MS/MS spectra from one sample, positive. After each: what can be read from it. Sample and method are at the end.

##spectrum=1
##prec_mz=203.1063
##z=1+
203.106|100 (C13H15O2+ (precursor)),
188.083|16 (C12H12O2+•),
185.097|5 (C13H13O+),
175.111|9 (C12H15O+),
175.075|30 (C11H11O2+),
174.067|16 (C11H10O2+•),
171.080|33 (C12H11O+),
161.096|8 (C11H13O+),
157.101|7 (C12H13+),
145.101|8 (C11H13+),
143.106|5,
143.085|31 (C11H11+),
128.062|9 (C10H8+•),
119.085|6 (C9H11+)
END
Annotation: Ion formula C13H15O2+; adduct and structure open. Elutes at 186 s.

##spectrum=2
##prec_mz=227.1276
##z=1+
227.128|100 (C12H19O4+ (precursor)),
189.112|32 (C9H17O4+),
171.101|10 (C9H15O3+),
135.080|8,
125.096|63 (C8H13O+),
109.101|8 (C8H13+),
107.085|18 (C8H11+),
97.101|54 (C7H13+),
93.070|7 (C7H9+),
83.086|13 (C6H11+),
81.070|8 (C6H9+),
79.054|12 (C6H7+),
67.055|21 (C5H7+),
55.055|17 (C4H7+)
END
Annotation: Ion formula C12H19O4+; adduct and structure open. Possibly formed in the source. Elutes at 186 s.

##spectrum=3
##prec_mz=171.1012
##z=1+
156.093|6,
143.086|8,
125.096|25 (C8H13O+),
107.085|23 (C8H11+),
97.101|93 (C7H13+),
83.086|60 (C6H11+),
83.049|7 (C5H7O+),
81.070|20 (C6H9+),
79.054|21 (C6H7+),
69.070|15 (C5H9+),
69.034|9 (C4H5O+),
67.055|16 (C5H7+),
55.055|100 (C4H7+),
55.018|8 (C3H3O+)
END
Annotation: Ion formula C9H15O3+; adduct and structure open. Class: Lactones. Elutes at 187 s.

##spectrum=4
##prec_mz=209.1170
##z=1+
209.117|63 (C12H17O3+ (precursor)),
191.107|25 (C12H15O2+),
163.112|36 (C11H15O+),
149.096|70 (C10H13O+),
149.060|22 (C9H9O2+),
125.060|100 (C7H9O2+),
123.080|25,
121.101|37,
121.065|28 (C8H9O+),
107.085|34 (C8H11+),
97.065|53 (C6H9O+),
95.086|23 (C7H11+),
93.070|24 (C7H9+),
69.034|40 (C4H5O+)
END
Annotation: Ion formula C12H17O3+; adduct and structure open. Elutes at 188 s.

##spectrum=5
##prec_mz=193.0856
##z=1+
193.086|100 (C11H13O3+ (precursor)),
175.148|15,
175.112|19,
161.060|54 (C10H9O2+),
151.112|13,
147.117|24,
147.081|13 (C10H11O+),
135.080|23,
133.101|35,
133.065|54 (C9H9O+),
119.085|23 (C9H11+),
107.086|28 (C8H11+),
105.070|63 (C8H9+),
91.054|16 (C7H7+)
END
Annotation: Ion formula C11H13O3+; adduct and structure open. Elutes at 188 s.

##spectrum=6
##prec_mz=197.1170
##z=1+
197.117|22 (C11H17O3+ (precursor)),
179.106|27 (C11H15O2+),
151.112|29 (C10H15O+),
151.076|59 (C9H11O2+),
151.039|43,
137.096|23 (C9H13O+),
137.060|22 (C8H9O2+),
133.101|17 (C10H13+),
123.080|100,
123.044|25 (C7H7O2+),
109.101|29 (C8H13+),
109.065|30 (C7H9O+),
105.070|29 (C8H9+),
95.086|35 (C7H11+)
END
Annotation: Ion formula C11H17O3+; adduct and structure open. Elutes at 188 s.

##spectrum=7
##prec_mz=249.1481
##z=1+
249.148|100 (C15H21O3+ (precursor)),
231.138|32 (C15H19O2+),
207.138|16 (C13H19O2+),
191.106|43 (C12H15O2+),
189.127|43 (C13H17O+),
189.091|16 (C12H13O2+),
187.075|19 (C12H11O2+),
171.117|18 (C13H15+),
163.112|23 (C11H15O+),
161.096|15 (C11H13O+),
159.080|22 (C11H11O+),
135.080|15,
131.085|22 (C10H11+),
111.080|15 (C7H11O+)
END
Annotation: Ion formula C15H21O3+; adduct and structure open. Elutes at 189 s.

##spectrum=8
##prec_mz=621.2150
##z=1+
621.216|100 (C28H38NaO14+ (precursor)),
428.512|4,
365.085|19 (C15H18NaO9+),
279.119|4 (C13H20NaO5+),
220.034|100 (C9H9NaO5+•),
204.075|7,
203.032|5 (C9H8NaO4+),
181.050|12 (C9H9O4+)
END
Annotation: Ion C28H38NaO14+, likely [M+Na]+ of C28H38O14; structure open. Elutes at 190 s.

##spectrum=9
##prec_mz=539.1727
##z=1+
539.172|100 (C23H32NaO13+ (precursor)),
477.172|6 (C22H30NaO10+),
329.083|36 (C12H18NaO9+),
235.106|5,
233.079|20 (C11H14NaO4+),
185.042|10 (C6H10NaO5+),
136.820|5,
88.989|4,
56.964|4
END
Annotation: Ion C23H32NaO13+, likely [M+Na]+ of C23H32O13; structure open. Class: Saccharolipids. Elutes at 190 s.
Structure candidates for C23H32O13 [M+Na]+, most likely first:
- COc1cc(C=CCO)cc(OC)c1OC1OC(COC(=O)CC(C)(O)CC(=O)O)C(O)C(O)C1O 0.51
- COC(=O)CCc1ccc(OC)cc1OC1OC(COC(=O)CC(C)(O)CC(=O)O)C(O)C(O)C1O 0.07
- something else 0.42

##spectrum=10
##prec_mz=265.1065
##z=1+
217.086|40 (C13H13O3+),
206.089|4,
205.086|60 (C12H13O3+),
203.070|12 (C12H11O3+),
190.062|43 (C11H10O3+•),
187.075|5 (C12H11O2+),
174.063|7,
173.060|100 (C11H9O2+),
145.065|47 (C10H9O+),
117.070|17 (C9H9+),
103.054|4 (C8H7+)
END
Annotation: Ion formula C14H17O5+; adduct and structure open. Elutes at 191 s.

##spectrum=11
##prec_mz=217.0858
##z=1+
217.086|100 (C13H13O3+ (precursor)),
202.062|23 (C12H10O3+•),
184.052|10 (C12H8O2+•),
174.067|2,
157.060|2,
156.057|42 (C11H8O+•),
128.062|2
END
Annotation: Ion formula C13H13O3+; adduct and structure open. Elutes at 191 s.

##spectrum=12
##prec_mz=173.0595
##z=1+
173.060|100 (C11H9O2+ (precursor)),
155.060|10,
146.068|4,
145.101|4,
145.065|86 (C10H9O+),
130.041|5,
117.070|73 (C9H9+),
115.054|67 (C9H7+),
103.054|24 (C8H7+),
91.054|6 (C7H7+)
END
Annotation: Ion formula C11H9O2+; adduct and structure open. Elutes at 192 s.

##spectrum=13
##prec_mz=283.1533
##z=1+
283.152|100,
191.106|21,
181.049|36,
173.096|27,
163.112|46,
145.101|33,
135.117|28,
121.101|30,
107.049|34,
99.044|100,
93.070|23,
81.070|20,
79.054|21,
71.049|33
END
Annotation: Unassigned. Elutes at 192 s.

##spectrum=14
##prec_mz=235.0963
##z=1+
235.097|32 (C13H15O4+ (precursor)),
217.121|14,
217.086|38 (C13H13O3+),
205.086|24 (C12H13O3+),
203.070|20 (C12H11O3+),
190.063|35 (C11H10O3+•),
189.127|15,
175.112|22,
173.060|100 (C11H9O2+),
149.096|20 (C10H13O+),
147.080|14 (C10H11O+),
145.065|79 (C10H9O+),
117.070|28 (C9H9+),
81.034|32 (C5H5O+)
END
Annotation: Ion formula C13H15O4+; adduct and structure open. Elutes at 193 s.

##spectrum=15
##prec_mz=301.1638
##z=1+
301.163|45 (C15H25O6+ (precursor)),
255.113|33,
245.138|84 (C12H21O5+),
227.129|30,
181.122|22 (C11H17O2+),
163.112|68 (C11H15O+),
145.101|38 (C11H13+),
139.112|47 (C9H15O+),
135.117|43 (C10H15+),
121.101|100,
107.049|19 (C7H7O+),
93.070|34 (C7H9+),
81.070|24 (C6H9+),
79.054|21 (C6H7+)
END
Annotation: Ion formula C15H25O6+; adduct and structure open. Elutes at 193 s.

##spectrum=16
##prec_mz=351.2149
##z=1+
351.215|100 (C20H31O5+ (precursor)),
333.206|7 (C20H29O4+),
293.174|6 (C17H25O4+),
189.127|4 (C13H17O+),
183.102|6 (C10H15O3+),
167.107|5 (C10H15O2+),
149.096|6 (C10H13O+),
135.080|5,
125.096|10 (C8H13O+),
123.080|6,
111.080|5 (C7H11O+),
109.065|5 (C7H9O+),
107.085|5 (C8H11+),
99.044|9 (C5H7O2+)
END
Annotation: Ion formula C20H31O5+; adduct and structure open. Elutes at 194 s.

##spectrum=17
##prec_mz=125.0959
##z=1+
125.096|100 (C8H13O+ (precursor)),
107.085|21 (C8H11+),
97.101|31 (C7H13+),
97.065|7 (C6H9O+),
91.054|3 (C7H7+),
83.086|7 (C6H11+),
83.049|14 (C5H7O+),
81.070|37 (C6H9+),
79.054|24 (C6H7+),
69.070|16 (C5H9+),
69.034|12 (C4H5O+),
67.055|13 (C5H7+),
55.055|57 (C4H7+),
55.018|10 (C3H3O+)
END
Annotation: Ion formula C8H13O+; adduct and structure open. Elutes at 194 s.

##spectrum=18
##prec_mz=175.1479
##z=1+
175.148|100 (C13H19+ (precursor)),
157.101|2,
147.117|9 (C11H15+),
133.101|47 (C10H13+),
131.085|2 (C10H11+),
119.085|43 (C9H11+),
107.086|4 (C8H11+),
105.070|12 (C8H9+),
95.085|4 (C7H11+),
93.070|3 (C7H9+),
91.054|3 (C7H7+),
81.070|7 (C6H9+),
69.070|7 (C5H9+),
55.055|3 (C4H7+)
END
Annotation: Ion formula C13H19+; adduct and structure open. Elutes at 194 s.
Structure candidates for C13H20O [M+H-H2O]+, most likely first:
- 2,5,5-trimethyl-1,3,6,7-tetrahydronaphthalen-2-ol, CC1(O)CC=C2C(=CCCC2(C)C)C1 0.12
- CC1=CC2=CC(O)CC(C)(C)C2CC1 (in silico) 0.03
- something else 0.85

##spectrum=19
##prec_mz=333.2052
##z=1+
333.207|44 (C20H29O4+ (precursor)),
315.196|28 (C20H27O3+),
189.127|100 (C13H17O+),
183.102|20 (C10H15O3+),
171.117|22 (C13H15+),
149.096|17 (C10H13O+),
147.117|20 (C11H15+),
145.101|16 (C11H13+),
135.080|25,
123.080|22,
119.086|16 (C9H11+),
111.080|19 (C7H11O+),
101.060|16 (C5H9O2+),
99.044|22 (C5H7O2+)
END
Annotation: Ion formula C20H29O4+; adduct and structure open. Elutes at 195 s.

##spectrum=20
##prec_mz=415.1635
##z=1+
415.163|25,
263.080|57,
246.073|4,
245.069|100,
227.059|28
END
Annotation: No confident match or formula. Elutes at 195 s.

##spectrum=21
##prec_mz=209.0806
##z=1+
209.081|29 (C11H13O4+ (precursor)),
181.086|23 (C10H13O3+),
177.054|36 (C10H9O3+),
163.112|25,
149.096|38,
149.060|100 (C9H9O2+),
125.060|85 (C7H9O2+),
121.101|24,
121.065|71 (C8H9O+),
106.041|50 (C7H6O+•),
97.065|40 (C6H9O+),
93.070|24 (C7H9+),
93.033|43 (C6H5O+),
69.034|20 (C4H5O+)
END
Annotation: Ion formula C11H13O4+; adduct and structure open. Elutes at 197 s.

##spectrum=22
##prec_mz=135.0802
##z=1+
135.080|100,
119.086|7,
117.070|11 (C9H9+),
115.054|6,
109.065|4 (C7H9O+),
107.085|59 (C8H11+),
107.049|13 (C7H7O+),
106.073|12,
105.070|13 (C8H9+),
93.070|31 (C7H9+),
91.054|23 (C7H7+),
79.054|35 (C6H7+),
67.055|3 (C5H7+),
55.018|9 (C3H3O+)
END
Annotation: Ion formula C9H11O+; adduct and structure open. Possibly an in-source product of scan 19. Elutes at 197 s.

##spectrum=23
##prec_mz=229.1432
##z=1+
229.143|24 (C12H21O4+ (precursor)),
187.112|9,
173.117|29 (C9H17O3+),
155.106|9 (C9H15O2+),
135.044|26,
119.086|9 (C9H11+),
119.049|11 (C8H7O+),
109.101|100 (C8H13+),
107.049|18 (C7H7O+),
95.085|7 (C7H11+),
91.054|11 (C7H7+),
81.070|10 (C6H9+),
67.055|69 (C5H7+),
57.034|12 (C3H5O+)
END
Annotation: Ion C12H21O4+, likely [M+H]+ of C12H20O4; structure open. Elutes at 197 s.

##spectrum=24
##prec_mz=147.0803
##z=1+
147.080|100 (C10H11O+ (precursor)),
145.065|1,
132.057|3 (C9H8O+•),
129.070|1 (C10H9+),
120.089|1,
119.085|18 (C9H11+),
119.049|1 (C8H7O+),
117.070|1 (C9H9+),
107.049|8 (C7H7O+),
105.070|3 (C8H9+),
91.054|11 (C7H7+)
END
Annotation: Ion formula C10H11O+; adduct and structure open. Possibly formed in the source. Elutes at 198 s.

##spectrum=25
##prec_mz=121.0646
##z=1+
121.065|100 (C8H9O+ (precursor)),
105.070|16,
103.054|26 (C8H7+),
95.049|9 (C6H7O+),
94.073|4,
93.070|82 (C7H9+),
91.054|39 (C7H7+),
79.054|28 (C6H7+),
67.055|4 (C5H7+),
55.055|5 (C4H7+),
53.039|7 (C4H5+)
END
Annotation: Ion formula C8H9O+; adduct and structure open. Class: Benzene and substituted derivatives. May be an in-source fragment of scan 21. Elutes at 199 s.

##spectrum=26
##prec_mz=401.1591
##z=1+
401.159|69 (C22H25O7+ (precursor)),
383.148|18 (C22H23O6+),
231.101|33 (C14H15O3+),
219.101|38 (C13H15O3+),
218.094|18 (C13H14O3+•),
217.086|17 (C13H13O3+),
193.086|50 (C11H13O3+),
183.065|24 (C9H11O4+),
167.070|57 (C9H11O3+),
161.060|100 (C10H9O2+),
133.065|30 (C9H9O+),
123.044|18 (C7H7O2+),
107.049|15 (C7H7O+),
105.070|24 (C8H9+)
END
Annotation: Ion formula C22H25O7+; adduct and structure open. Elutes at 201 s.
Structure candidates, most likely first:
- syringaresinol, COc1cc(C2OCC3C(c4cc(OC)c(O)c(OC)c4)OCC23)cc(OC)c1O as [M+H-H2O]+ 0.17
- COc1cc(C=CCC(=C=O)Cc2cc(OC)c(O)c(OC)c2)cc(OC)c1O as [M+H]+ 0.04
- something else 0.79

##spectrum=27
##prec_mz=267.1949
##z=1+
267.196|25 (C16H27O3+ (precursor)),
249.184|20 (C16H25O2+),
181.122|100 (C11H17O2+),
169.122|15 (C10H17O2+),
163.112|19 (C11H15O+),
151.112|11 (C10H15O+),
145.101|10 (C11H13+),
127.112|15 (C8H15O+),
111.080|18 (C7H11O+),
107.086|10 (C8H11+),
99.044|11 (C5H7O2+),
97.065|21 (C6H9O+),
85.065|25 (C5H9O+),
71.049|13 (C4H7O+)
END
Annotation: Ion formula C16H27O3+; adduct and structure open. Elutes at 202 s.

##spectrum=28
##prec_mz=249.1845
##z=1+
249.185|60 (C16H25O2+ (precursor)),
231.138|16,
204.102|16,
191.106|15 (C12H15O2+),
189.127|20 (C13H17O+),
171.117|13 (C13H15+),
163.112|100 (C11H15O+),
145.101|13 (C11H13+),
135.080|14,
133.101|12 (C10H13+),
121.065|14 (C8H9O+),
109.065|13 (C7H9O+),
107.085|17 (C8H11+),
105.070|13 (C8H9+)
END
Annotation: Ion formula C16H25O2+; adduct and structure open. Elutes at 202 s.

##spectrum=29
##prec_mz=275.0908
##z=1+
275.091|9 (C15H15O5+ (precursor)),
247.097|6 (C14H15O4+),
189.127|8,
169.049|16 (C8H9O4+),
147.117|6,
119.085|4 (C9H11+),
107.049|100 (C7H7O+),
105.070|4 (C8H9+)
END
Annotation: Ion C15H15O5+, likely [M+H]+ of C15H14O5; structure open. Elutes at 203 s.
Structure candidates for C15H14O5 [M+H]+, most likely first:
- phloretin, O=C(CCc1ccc(O)cc1)c1c(O)cc(O)cc1O 0.30
- something else 0.70

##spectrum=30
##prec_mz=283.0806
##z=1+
283.080|24 (C13H15O7+ (precursor)),
182.053|6,
181.049|100 (C9H9O4+),
155.070|8 (C8H11O3+),
140.047|15 (C7H8O3+•),
85.028|13 (C4H5O2+),
57.034|5 (C3H5O+)
END
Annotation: Ion C13H15O7+, likely [M+H]+ of C13H14O7; structure open. Class: Benzene and substituted derivatives. Elutes at 205 s.
Structure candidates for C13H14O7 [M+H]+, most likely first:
- COc1cc(C(=O)OC2COC(=O)C2)cc(OC)c1O (in silico) 0.19
- something else 0.81

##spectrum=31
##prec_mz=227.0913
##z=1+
227.091|19 (C11H15O5+ (precursor)),
209.081|35 (C11H13O4+),
195.065|21 (C10H11O4+),
183.065|7 (C9H11O4+),
181.086|21 (C10H13O3+),
178.062|68 (C10H10O3+•),
167.070|100 (C9H11O3+),
166.062|23 (C9H10O3+•),
163.039|9 (C9H7O3+),
155.070|10 (C8H11O3+),
152.046|10,
139.075|18 (C8H11O2+),
135.044|8 (C8H7O2+),
109.065|10 (C7H9O+)
END
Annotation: Ion C11H15O5+, likely [M+H]+ of C11H14O5; structure open. Elutes at 205 s.

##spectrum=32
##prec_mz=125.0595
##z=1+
125.060|100 (C7H9O2+ (precursor)),
110.036|37 (C6H6O2+•),
107.085|27,
97.065|37 (C6H9O+),
97.028|64 (C5H5O2+),
95.013|20 (C5H3O2+),
85.028|10 (C4H5O2+),
84.960|22,
83.049|18 (C5H7O+),
81.070|15 (C6H9+),
79.054|27 (C6H7+),
69.034|41 (C4H5O+),
67.054|13 (C5H7+),
55.055|13 (C4H7+)
END
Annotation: Ion formula C7H9O2+; adduct and structure open. Possibly formed in the source. Elutes at 205 s.

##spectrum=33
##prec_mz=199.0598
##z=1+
181.049|5 (C9H9O4+),
155.070|19 (C8H11O3+),
140.047|100 (C7H8O3+•),
123.044|14 (C7H7O2+),
95.049|19 (C6H7O+)
END
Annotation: [M+H]+ of Syringic acid (C9H10O5); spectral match. COc1cc(C(=O)O)cc(OC)c1O. Compound class: Benzenoids > Benzene and substituted derivatives. Elutes at 206 s.

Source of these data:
Source: Homo sapiens
Mass spectrometer: Q Exactive
Extract: ethanol-water (9:1)
Treatment: sleep restriction/sleep loss
Time: visit 1
Method: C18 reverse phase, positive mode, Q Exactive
Material: stool
Title: ONR Primary - Stool
